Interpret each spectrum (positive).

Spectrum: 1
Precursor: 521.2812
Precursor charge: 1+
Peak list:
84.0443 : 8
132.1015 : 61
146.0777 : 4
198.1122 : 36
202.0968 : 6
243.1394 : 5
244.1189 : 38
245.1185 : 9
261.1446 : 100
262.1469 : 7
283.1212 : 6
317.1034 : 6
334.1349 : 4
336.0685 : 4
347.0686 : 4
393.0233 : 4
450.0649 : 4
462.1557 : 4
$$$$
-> Composition C22H41N4O10+; not identified further. Class: Carboxylic acids and derivatives. Confidence 0.99. tR 1.0 min.
Fragment ions: 84.0443 C4H6NO+; 132.1015 C6H14NO2+; 198.1122 C10H16NO3+; 202.0968 C11H12N3O+; 261.1446 C11H21N2O5+

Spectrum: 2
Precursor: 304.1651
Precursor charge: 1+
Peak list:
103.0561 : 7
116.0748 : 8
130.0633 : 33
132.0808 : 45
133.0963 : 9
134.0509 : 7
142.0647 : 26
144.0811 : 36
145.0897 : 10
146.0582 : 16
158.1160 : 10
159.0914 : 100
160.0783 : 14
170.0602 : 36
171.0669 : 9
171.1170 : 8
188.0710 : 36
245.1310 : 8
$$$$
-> Likely formula C16H21N3O3 ([M+H]+, ion C16H22N3O3+). Class: Carboxylic acids and derivatives. Confidence 0.93. tR 2.4 min.
Structure candidates for C16H21N3O3 [M+H]+, most likely first: tryptophylvaline, CC(C)C(NC(=O)C(N)Cc1c[nH]c2ccccc12)C(=O)O, p=0.60; other, p=0.40
Fragment ions: 132.0808 C9H10N+; 133.0963 C5H13N2O2+; 142.0647 C10H8N+; 144.0811 C10H10N+; 159.0914 C10H11N2+; 170.0602 C11H8NO+; 171.1170 C13H15+; 188.0710 C11H10NO2+

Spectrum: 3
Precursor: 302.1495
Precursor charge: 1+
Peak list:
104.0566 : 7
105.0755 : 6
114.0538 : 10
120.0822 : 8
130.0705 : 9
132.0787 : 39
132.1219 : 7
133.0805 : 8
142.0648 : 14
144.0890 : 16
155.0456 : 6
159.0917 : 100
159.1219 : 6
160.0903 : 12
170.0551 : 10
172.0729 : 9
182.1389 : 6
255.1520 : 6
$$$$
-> Likely formula C16H19N3O3 ([M+H]+, ion C16H20N3O3+). Class: Carboxylic acids and derivatives. Confidence 0.96. tR 2.7 min.
Structure candidates for C16H19N3O3 [M+H]+, most likely first: trp-pro, NC(Cc1c[nH]c2ccccc12)C(=O)N1CCCC1C(=O)O, p=0.37; other, p=0.63
Fragment ions: 114.0538 C5H8NO2+; 142.0648 C10H8N+; 155.0456 C6H7N2O3+; 159.0917 C10H11N2+; 170.0551 C6H8N3O3+

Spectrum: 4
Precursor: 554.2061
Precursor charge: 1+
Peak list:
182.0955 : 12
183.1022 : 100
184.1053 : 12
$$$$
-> C25H26F2N9O4+ fits the precursor and fragments; [M+H]+ of C25H25F2N9O4. Structure not assigned. tR 3.2 min.

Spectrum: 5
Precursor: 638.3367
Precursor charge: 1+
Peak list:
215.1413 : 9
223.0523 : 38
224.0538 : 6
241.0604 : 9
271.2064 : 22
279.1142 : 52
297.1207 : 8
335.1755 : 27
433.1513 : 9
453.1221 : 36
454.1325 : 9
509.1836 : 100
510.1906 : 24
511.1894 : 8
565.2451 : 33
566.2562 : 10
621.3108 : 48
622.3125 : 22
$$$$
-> Composition C33H54NO7P2+; not identified further. Confidence 0.90. tR 9.1 min.
Fragment ions: 223.0523 C11H12O3P+; 279.1142 C15H20O3P+; 335.1755 C19H28O3P+; 453.1221 C21H27O7P2+; 509.1836 C25H35O7P2+; 621.3108 C33H51O7P2+ (NH3 lost)

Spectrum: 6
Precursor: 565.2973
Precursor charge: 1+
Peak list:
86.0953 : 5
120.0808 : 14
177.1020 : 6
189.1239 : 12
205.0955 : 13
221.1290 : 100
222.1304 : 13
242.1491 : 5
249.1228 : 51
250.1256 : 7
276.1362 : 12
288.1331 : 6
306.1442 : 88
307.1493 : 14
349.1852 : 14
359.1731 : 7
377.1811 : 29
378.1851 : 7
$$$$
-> Likely formula C26H40N6O8 ([M+H]+, ion C26H41N6O8+). Class: Polypeptides. Confidence 0.98. tR 3.1 min.
Fragment ions: 120.0808 C8H10N+; 177.1020 C10H13N2O+; 189.1239 C8H17N2O3+; 205.0955 C9H11N5O+•; 221.1290 C12H17N2O2+; 242.1491 C11H20N3O3+; 249.1228 C13H17N2O3+; 276.1362 C17H16N4+•; 288.1331 C15H18N3O3+; 306.1442 C15H20N3O4+; 349.1852 C16H29O8+; 377.1811 C18H25N4O5+

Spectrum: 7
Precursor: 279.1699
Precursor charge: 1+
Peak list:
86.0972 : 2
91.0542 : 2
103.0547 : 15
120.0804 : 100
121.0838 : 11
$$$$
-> Neutral formula C15H22N2O3 ([M+H]+); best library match Phenylalanylisoleucine, SMILES CCC(C)C(NC(=O)C(N)Cc1ccccc1)C(=O)O. Ambiguous: H-Phe-Leu-OH (CC(C)CC(NC(=O)C(N)Cc1ccccc1)C(=O)O) fits too. (Organic acids and derivatives > Carboxylic acids and derivatives). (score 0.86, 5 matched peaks). tR 2.9 min.
Fragment ions: 86.0972 C5H12N+; 103.0547 C8H7+; 120.0804 C8H10N+

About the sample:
Organism: Mus musculus
Instrument: impact
Material: caecum tissue
Method: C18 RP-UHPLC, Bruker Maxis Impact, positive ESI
Extract: methanol-water (1:1)
Health: healthy
Title: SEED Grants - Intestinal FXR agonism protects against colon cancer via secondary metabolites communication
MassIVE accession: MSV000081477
